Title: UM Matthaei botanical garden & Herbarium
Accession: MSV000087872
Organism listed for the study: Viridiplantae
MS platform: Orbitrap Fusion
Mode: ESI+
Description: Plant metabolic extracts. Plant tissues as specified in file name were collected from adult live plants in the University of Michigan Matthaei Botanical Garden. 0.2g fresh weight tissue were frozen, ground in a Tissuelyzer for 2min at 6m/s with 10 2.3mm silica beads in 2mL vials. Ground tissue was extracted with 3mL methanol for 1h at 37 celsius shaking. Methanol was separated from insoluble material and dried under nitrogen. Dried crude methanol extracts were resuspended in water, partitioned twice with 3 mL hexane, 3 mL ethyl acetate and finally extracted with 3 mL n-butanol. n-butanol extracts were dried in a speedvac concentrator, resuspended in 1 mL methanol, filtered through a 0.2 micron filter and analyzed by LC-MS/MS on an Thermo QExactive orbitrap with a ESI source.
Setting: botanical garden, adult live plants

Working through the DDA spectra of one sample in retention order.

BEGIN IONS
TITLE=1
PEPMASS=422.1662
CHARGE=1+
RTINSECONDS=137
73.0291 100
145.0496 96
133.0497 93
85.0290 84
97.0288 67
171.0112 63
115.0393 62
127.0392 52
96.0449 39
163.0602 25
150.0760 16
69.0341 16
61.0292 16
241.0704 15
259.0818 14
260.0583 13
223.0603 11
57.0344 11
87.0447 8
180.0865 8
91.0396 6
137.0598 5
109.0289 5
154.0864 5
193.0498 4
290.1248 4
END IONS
Composition C17H28NO11+; not identified further. Class: Organooxygen compounds. Estimated probability 1.00.
Peak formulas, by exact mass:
- m/z 290.1248 C12H20NO7+
- m/z 259.0818 C11H15O7+
- m/z 241.0704 C11H13O6+
- m/z 223.0603 C11H11O5+
- m/z 193.0498 C10H9O4+
- m/z 180.0865 C6H14NO5+
- m/z 163.0602 C6H11O5+
- m/z 154.0864 C8H12NO2+
- m/z 150.0760 C5H12NO4+
- m/z 145.0496 C6H9O4+
- m/z 137.0598 C8H9O2+
- m/z 133.0497 C5H9O4+
- m/z 127.0392 C6H7O3+
- m/z 115.0393 C5H7O3+
- m/z 109.0289 C6H5O2+
- m/z 97.0288 C5H5O2+
- m/z 91.0396 C3H7O3+
- m/z 87.0447 C4H7O2+
- m/z 85.0290 C4H5O2+
- m/z 73.0291 C3H5O2+
- m/z 69.0341 C4H5O+
- m/z 61.0292 C2H5O2+
- m/z 57.0344 C3H5O+

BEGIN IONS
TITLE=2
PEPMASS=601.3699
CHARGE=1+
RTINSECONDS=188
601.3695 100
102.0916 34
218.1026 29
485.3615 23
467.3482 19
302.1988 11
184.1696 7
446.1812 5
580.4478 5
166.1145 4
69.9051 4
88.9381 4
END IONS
Unknown.

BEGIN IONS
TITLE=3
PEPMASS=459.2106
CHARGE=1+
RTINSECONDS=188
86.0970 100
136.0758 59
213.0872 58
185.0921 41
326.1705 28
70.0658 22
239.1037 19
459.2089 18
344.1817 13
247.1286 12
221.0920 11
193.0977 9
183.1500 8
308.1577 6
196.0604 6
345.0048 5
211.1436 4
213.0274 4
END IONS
Likely formula C19H30N4O9 ([M+H]+, ion C19H31N4O9+). Estimated probability 0.99.
Peak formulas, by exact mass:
- m/z 459.2089 precursor
- m/z 344.1817 C15H26N3O6+
- m/z 326.1705 C15H24N3O5+
- m/z 247.1286 C10H19N2O5+
- m/z 239.1037 C11H15N2O4+
- m/z 221.0920 C11H13N2O3+
- m/z 213.0872 C9H13N2O4+
- m/z 211.1436 C11H19N2O2+
- m/z 196.0604 C9H10NO4+
- m/z 193.0977 C10H13N2O2+
- m/z 185.0921 C8H13N2O3+
- m/z 183.1500 C10H19N2O+
- m/z 136.0758 C8H10NO+
- m/z 86.0970 C5H12N+
- m/z 70.0658 C4H8N+

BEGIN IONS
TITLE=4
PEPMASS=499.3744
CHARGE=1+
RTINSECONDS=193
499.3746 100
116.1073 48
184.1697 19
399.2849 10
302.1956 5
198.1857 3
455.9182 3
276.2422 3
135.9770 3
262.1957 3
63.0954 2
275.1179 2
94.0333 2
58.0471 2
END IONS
Likely formula C27H50N2O6 ([M+H]+, ion C27H51N2O6+). Estimated probability 0.91.
Peak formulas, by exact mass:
- m/z 499.3746 precursor
- m/z 399.2849 C21H39N2O5+
- m/z 302.1956 C15H28NO5+
- m/z 198.1857 C12H24NO+
- m/z 184.1697 C11H22NO+
- m/z 116.1073 C6H14NO+

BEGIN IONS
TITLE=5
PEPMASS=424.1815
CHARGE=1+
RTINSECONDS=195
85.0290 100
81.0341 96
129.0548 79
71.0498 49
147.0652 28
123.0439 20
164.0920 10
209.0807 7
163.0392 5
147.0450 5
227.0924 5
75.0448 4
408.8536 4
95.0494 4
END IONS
Likely formula C17H26O11 ([M+NH4]+, ion C17H30NO11+). Class: Organooxygen compounds. Estimated probability 1.00.
Peak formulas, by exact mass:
- m/z 227.0924 C11H15O5+
- m/z 209.0807 C11H13O4+
- m/z 164.0920 C6H14NO4+
- m/z 163.0392 C9H7O3+
- m/z 147.0652 C6H11O4+
- m/z 147.0450 C9H7O2+
- m/z 129.0548 C6H9O3+
- m/z 123.0439 C7H7O2+
- m/z 95.0494 C6H7O+
- m/z 85.0290 C4H5O2+
- m/z 81.0341 C5H5O+
- m/z 75.0448 C3H7O2+
- m/z 71.0498 C4H7O+

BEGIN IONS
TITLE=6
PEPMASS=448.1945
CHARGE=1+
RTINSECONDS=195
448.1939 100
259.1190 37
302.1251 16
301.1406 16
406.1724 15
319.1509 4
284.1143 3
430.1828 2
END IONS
Likely formula C19H25N7O6 ([M+H]+, ion C19H26N7O6+). Estimated probability 0.95.
Peak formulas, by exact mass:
- m/z 448.1939 precursor
- m/z 430.1828 C19H24N7O5+ loss of H2O
- m/z 406.1724 C18H24N5O6+ loss of CH2N2
- m/z 319.1509 C14H19N6O3+
- m/z 302.1251 C14H16N5O3+
Chance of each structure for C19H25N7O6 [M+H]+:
- NC1=NC2NCC(CNc3ccc(C(=O)NC(CCC(=O)O)C(=O)O)cc3)NC2C(=O)N1 57%
- other 43%

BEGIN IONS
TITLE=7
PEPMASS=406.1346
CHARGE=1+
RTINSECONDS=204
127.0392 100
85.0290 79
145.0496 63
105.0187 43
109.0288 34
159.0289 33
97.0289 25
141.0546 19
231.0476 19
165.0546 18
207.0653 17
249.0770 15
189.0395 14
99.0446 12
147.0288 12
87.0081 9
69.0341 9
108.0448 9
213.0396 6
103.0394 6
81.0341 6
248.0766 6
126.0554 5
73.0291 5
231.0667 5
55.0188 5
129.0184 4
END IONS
Likely formula C16H20O11 ([M+NH4]+, ion C16H24NO11+). Class: Organooxygen compounds. Estimated probability 0.99.
Peak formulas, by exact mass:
- m/z 249.0770 C13H13O5+
- m/z 248.0766 C9H14NO7+
- m/z 213.0396 C9H9O6+
- m/z 207.0653 C11H11O4+
- m/z 189.0395 C7H9O6+
- m/z 165.0546 C9H9O3+
- m/z 159.0289 C6H7O5+
- m/z 147.0288 C5H7O5+
- m/z 145.0496 C6H9O4+
- m/z 141.0546 C7H9O3+
- m/z 129.0184 C5H5O4+
- m/z 127.0392 C6H7O3+
- m/z 109.0288 C6H5O2+
- m/z 105.0187 C3H5O4+
- m/z 103.0394 C4H7O3+
- m/z 99.0446 C5H7O2+
- m/z 97.0289 C5H5O2+
- m/z 87.0081 C3H3O3+
- m/z 85.0290 C4H5O2+
- m/z 81.0341 C5H5O+
- m/z 73.0291 C3H5O2+
- m/z 69.0341 C4H5O+
- m/z 55.0188 C3H3O+
Chance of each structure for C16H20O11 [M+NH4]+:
- COc1cc(OC2OC(COC(=O)CC(=O)O)C(O)C(O)C2O)ccc1O (in silico) 13%
- other 87%

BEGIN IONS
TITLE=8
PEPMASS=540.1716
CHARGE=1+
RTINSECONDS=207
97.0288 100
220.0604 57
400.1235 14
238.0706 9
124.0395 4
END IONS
Likely formula C24H29NO13 ([M+H]+, ion C24H30NO13+). Estimated probability 0.91.
Peak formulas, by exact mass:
- m/z 400.1235 C17H22NO10+
- m/z 238.0706 C11H12NO5+
- m/z 220.0604 C11H10NO4+
- m/z 124.0395 C6H6NO2+
- m/z 97.0288 C5H5O2+

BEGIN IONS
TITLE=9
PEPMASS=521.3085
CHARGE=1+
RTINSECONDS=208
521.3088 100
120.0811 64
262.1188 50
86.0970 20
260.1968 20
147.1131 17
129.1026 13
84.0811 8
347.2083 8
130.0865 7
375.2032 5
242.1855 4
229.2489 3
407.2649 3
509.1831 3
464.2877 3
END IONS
Likely formula C25H40N6O6 ([M+H]+, ion C25H41N6O6+). Class: Polypeptides. Estimated probability 1.00.
Peak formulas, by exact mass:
- m/z 521.3088 precursor
- m/z 464.2877 C23H38N5O5+ loss of C2H3NO
- m/z 407.2649 C21H35N4O4+
- m/z 375.2032 C19H27N4O4+
- m/z 347.2083 C18H27N4O3+
- m/z 262.1188 C13H16N3O3+
- m/z 260.1968 C12H26N3O3+
- m/z 147.1131 C6H15N2O2+
- m/z 130.0865 C6H12NO2+
- m/z 129.1026 C6H13N2O+
- m/z 120.0811 C8H10N+
- m/z 86.0970 C5H12N+
- m/z 84.0811 C5H10N+

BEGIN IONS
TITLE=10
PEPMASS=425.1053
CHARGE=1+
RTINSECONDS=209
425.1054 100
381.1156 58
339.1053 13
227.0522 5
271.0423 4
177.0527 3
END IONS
Likely formula C17H22O11 ([M+Na]+, ion C17H22NaO11+). Estimated probability 0.98.
Peak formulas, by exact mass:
- m/z 425.1054 precursor
- m/z 381.1156 C16H22NaO9+ loss of CO2
- m/z 339.1053 C14H20NaO8+ loss of C3H2O3
- m/z 271.0423 C9H12NaO8+
- m/z 227.0522 C8H12NaO6+
- m/z 177.0527 C8H10NaO3+
Chance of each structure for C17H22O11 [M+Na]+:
- O=C(O)CC(=O)OCC1OC(Oc2ccc(CCO)cc2O)C(O)C(O)C1O (in silico) 11%
- O=C(O)CC(=O)OCC1OC(Oc2cc(CCO)ccc2O)C(O)C(O)C1O (in silico) 3%
- other 86%

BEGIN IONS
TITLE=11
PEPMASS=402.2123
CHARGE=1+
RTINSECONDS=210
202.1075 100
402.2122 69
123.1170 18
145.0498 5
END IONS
Likely formula C19H31NO8 ([M+H]+, ion C19H32NO8+). Estimated probability 0.97.
Peak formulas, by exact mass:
- m/z 402.2122 precursor
- m/z 202.1075 C9H16NO4+
- m/z 145.0498 C6H9O4+
- m/z 123.1170 C9H15+
Chance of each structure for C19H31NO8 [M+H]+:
- CC1(C)CC(OC(=O)CCC(=O)O)CC(C)(C)N1CCOC(=O)CCC(=O)O (in silico) 22%
- other 78%

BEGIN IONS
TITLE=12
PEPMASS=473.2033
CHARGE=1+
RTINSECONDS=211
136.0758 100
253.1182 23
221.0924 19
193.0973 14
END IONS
Composition C23H29N4O7+; not identified further. Class: Polypeptides. Estimated probability 1.00.
Peak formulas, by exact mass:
- m/z 253.1182 C12H17N2O4+
- m/z 221.0924 C11H13N2O3+
- m/z 193.0973 C10H13N2O2+
- m/z 136.0758 C8H10NO+

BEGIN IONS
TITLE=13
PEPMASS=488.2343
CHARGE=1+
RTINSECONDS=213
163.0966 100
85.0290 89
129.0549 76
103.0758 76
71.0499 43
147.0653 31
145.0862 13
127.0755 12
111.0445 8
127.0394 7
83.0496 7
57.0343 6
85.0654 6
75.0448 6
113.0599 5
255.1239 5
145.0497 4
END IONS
Likely formula C19H34O13 ([M+NH4]+, ion C19H38NO13+). Estimated probability 0.99.
Peak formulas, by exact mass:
- m/z 255.1239 C13H19O5+
- m/z 163.0966 C7H15O4+
- m/z 147.0653 C6H11O4+
- m/z 145.0862 C7H13O3+
- m/z 145.0497 C6H9O4+
- m/z 129.0549 C6H9O3+
- m/z 127.0755 C7H11O2+
- m/z 127.0394 C6H7O3+
- m/z 113.0599 C6H9O2+
- m/z 111.0445 C6H7O2+
- m/z 103.0758 C5H11O2+
- m/z 85.0654 C5H9O+
- m/z 85.0290 C4H5O2+
- m/z 83.0496 C5H7O+
- m/z 75.0448 C3H7O2+
- m/z 71.0499 C4H7O+
- m/z 57.0343 C3H5O+

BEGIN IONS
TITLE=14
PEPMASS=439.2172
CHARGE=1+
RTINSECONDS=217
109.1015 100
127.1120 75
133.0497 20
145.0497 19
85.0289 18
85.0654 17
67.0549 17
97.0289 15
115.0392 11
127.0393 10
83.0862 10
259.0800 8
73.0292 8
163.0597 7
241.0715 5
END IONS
Likely formula C19H34O11 ([M+H]+, ion C19H35O11+). Class: Fatty Acyls. Estimated probability 0.72.
Peak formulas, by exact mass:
- m/z 241.0715 C11H13O6+
- m/z 163.0597 C6H11O5+
- m/z 145.0497 C6H9O4+
- m/z 133.0497 C5H9O4+
- m/z 127.1120 C8H15O+
- m/z 127.0393 C6H7O3+
- m/z 115.0392 C5H7O3+
- m/z 109.1015 C8H13+
- m/z 97.0289 C5H5O2+
- m/z 85.0654 C5H9O+
- m/z 85.0289 C4H5O2+
- m/z 83.0862 C6H11+
- m/z 73.0292 C3H5O2+
- m/z 67.0549 C5H7+

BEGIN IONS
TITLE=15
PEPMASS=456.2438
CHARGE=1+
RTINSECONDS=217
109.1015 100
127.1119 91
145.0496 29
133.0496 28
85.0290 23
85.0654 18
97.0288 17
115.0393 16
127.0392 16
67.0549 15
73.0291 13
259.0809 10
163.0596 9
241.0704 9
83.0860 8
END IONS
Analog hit: a known compound | CC(O)C=CC1C(C)CC(OC2OC(COC3OCC(O)(CO)C3O)C(O)C(O)C2O)CC1(C)C | [M+NH4]+ | delta -68.0626 | -C5H8. Likely C19H34O11, observed as [M+NH4]+. The scaffold is a hypothesis.
Peak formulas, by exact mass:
- m/z 241.0704 C11H13O6+
- m/z 163.0596 C6H11O5+
- m/z 145.0496 C6H9O4+
- m/z 133.0496 C5H9O4+
- m/z 127.1119 C8H15O+
- m/z 127.0392 C6H7O3+
- m/z 115.0393 C5H7O3+
- m/z 109.1015 C8H13+
- m/z 97.0288 C5H5O2+
- m/z 85.0290 C4H5O2+
- m/z 83.0860 C6H11+
- m/z 67.0549 C5H7+

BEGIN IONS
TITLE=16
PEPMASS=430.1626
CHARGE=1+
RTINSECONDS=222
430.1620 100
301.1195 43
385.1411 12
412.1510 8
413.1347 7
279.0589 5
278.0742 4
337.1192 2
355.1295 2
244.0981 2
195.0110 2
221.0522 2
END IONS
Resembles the [M+Na]+ spectrum of S-hexyl-glutathione (CCCCCCSCC(NC(=O)CCC(N)C(=O)O)C(=O)NCC(=O)O, m/z 414.1669); the precursor differs by +O. Formula C16H29N3O7S, [M+Na]+. Reads as an extra oxygen (hydroxylated or oxidized form). Treat the relationship as a lead only.
Peak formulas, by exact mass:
- m/z 430.1620 precursor
- m/z 413.1347 C16H26N2NaO7S+ loss of NH3
- m/z 412.1510 C16H27N3NaO6S+ loss of H2O
- m/z 385.1411 C15H26N2NaO6S+ loss of CH3NO
- m/z 355.1295 C14H24N2NaO5S+ loss of C2H5NO2
- m/z 337.1192 C14H22N2NaO4S+ loss of C2H7NO3
- m/z 301.1195 C11H22N2NaO4S+

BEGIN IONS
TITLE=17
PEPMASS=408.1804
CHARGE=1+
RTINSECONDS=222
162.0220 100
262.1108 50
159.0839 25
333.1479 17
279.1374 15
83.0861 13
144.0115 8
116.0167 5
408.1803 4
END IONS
Likely formula C16H29N3O7S ([M+H]+, ion C16H30N3O7S+). Class: Carboxylic acids and derivatives. Estimated probability 1.00.
Peak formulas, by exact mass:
- m/z 408.1803 precursor
- m/z 333.1479 C14H25N2O5S+ loss of C2H5NO2
- m/z 279.1374 C11H23N2O4S+
- m/z 262.1108 C11H20NO4S+
- m/z 162.0220 C5H8NO3S+
- m/z 159.0839 C8H15OS+
- m/z 144.0115 C5H6NO2S+
- m/z 116.0167 C4H6NOS+
- m/z 83.0861 C6H11+
Chance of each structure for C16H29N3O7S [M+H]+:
- CCCC(CCO)SCC(NC(=O)CCC(N)C(=O)O)C(=O)NCC(=O)O 30%
- other 70%

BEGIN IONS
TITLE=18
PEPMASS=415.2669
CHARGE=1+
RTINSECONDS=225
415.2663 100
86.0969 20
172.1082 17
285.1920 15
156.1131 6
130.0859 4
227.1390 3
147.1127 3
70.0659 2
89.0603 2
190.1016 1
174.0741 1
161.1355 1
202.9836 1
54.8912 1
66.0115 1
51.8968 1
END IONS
Likely formula C18H34N6O5 ([M+H]+, ion C18H35N6O5+). Class: Polypeptides. Estimated probability 0.95.
Peak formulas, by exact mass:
- m/z 415.2663 precursor
- m/z 285.1920 C13H25N4O3+
- m/z 227.1390 C11H19N2O3+
- m/z 172.1082 C7H14N3O2+
- m/z 156.1131 C7H14N3O+
- m/z 147.1127 C6H15N2O2+
- m/z 130.0859 C6H12NO2+
- m/z 86.0969 C5H12N+
- m/z 70.0659 C4H8N+

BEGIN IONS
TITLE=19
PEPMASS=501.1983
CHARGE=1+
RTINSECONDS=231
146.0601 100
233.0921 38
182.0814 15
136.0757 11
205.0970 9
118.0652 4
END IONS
Composition C24H29N4O8+; not identified further. Class: Polypeptides. Estimated probability 0.92.
Peak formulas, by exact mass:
- m/z 233.0921 C12H13N2O3+
- m/z 205.0970 C11H13N2O2+
- m/z 182.0814 C9H12NO3+
- m/z 146.0601 C9H8NO+
- m/z 136.0757 C8H10NO+
- m/z 118.0652 C8H8N+

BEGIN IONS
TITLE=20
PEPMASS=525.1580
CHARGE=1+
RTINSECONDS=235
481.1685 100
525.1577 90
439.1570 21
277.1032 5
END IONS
Likely formula C22H30O13 ([M+Na]+, ion C22H30NaO13+). Estimated probability 0.98.
Peak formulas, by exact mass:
- m/z 525.1577 precursor
- m/z 481.1685 C21H30NaO11+ loss of CO2
- m/z 439.1570 C19H28NaO10+ loss of C3H2O3
Chance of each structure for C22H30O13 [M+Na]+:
- COc1cc(C=CCO)ccc1OC(CO)COC1OC(COC(=O)CC(=O)O)C(O)C(O)C1O (in silico) 10%
- other 90%

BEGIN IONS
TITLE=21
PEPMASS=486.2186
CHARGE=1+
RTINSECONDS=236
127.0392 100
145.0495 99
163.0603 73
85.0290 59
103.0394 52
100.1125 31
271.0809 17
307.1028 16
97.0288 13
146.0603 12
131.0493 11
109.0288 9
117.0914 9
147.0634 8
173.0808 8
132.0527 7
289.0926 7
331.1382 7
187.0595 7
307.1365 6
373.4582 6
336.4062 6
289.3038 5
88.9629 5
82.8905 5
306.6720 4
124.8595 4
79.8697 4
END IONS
Composition C19H36NO13+; not identified further. Estimated probability 0.99.
Peak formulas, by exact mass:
- m/z 307.1028 C12H19O9+
- m/z 187.0595 C8H11O5+
- m/z 173.0808 C8H13O4+
- m/z 163.0603 C6H11O5+
- m/z 145.0495 C6H9O4+
- m/z 131.0493 C9H7O+
- m/z 127.0392 C6H7O3+
- m/z 117.0914 C6H13O2+
- m/z 109.0288 C6H5O2+
- m/z 103.0394 C4H7O3+
- m/z 97.0288 C5H5O2+
- m/z 85.0290 C4H5O2+

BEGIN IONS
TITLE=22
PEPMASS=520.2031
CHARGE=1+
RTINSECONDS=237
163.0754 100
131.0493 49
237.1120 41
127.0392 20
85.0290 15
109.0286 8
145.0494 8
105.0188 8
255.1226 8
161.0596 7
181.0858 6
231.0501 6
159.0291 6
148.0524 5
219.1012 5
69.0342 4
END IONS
Likely formula C22H30O13 ([M+NH4]+, ion C22H34NO13+). Estimated probability 0.99.
Peak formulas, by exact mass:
- m/z 255.1226 C13H19O5+
- m/z 237.1120 C13H17O4+
- m/z 231.0501 C9H11O7+
- m/z 219.1012 C13H15O3+
- m/z 181.0858 C10H13O3+
- m/z 163.0754 C10H11O2+
- m/z 161.0596 C10H9O2+
- m/z 159.0291 C6H7O5+
- m/z 145.0494 C6H9O4+
- m/z 131.0493 C9H7O+
- m/z 127.0392 C6H7O3+
- m/z 109.0286 C6H5O2+
- m/z 105.0188 C3H5O4+
- m/z 85.0290 C4H5O2+
- m/z 69.0342 C4H5O+
Chance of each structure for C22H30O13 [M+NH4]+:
- COc1cc(C=CCO)ccc1OC(CO)COC1OC(COC(=O)CC(=O)O)C(O)C(O)C1O (in silico) 15%
- other 85%
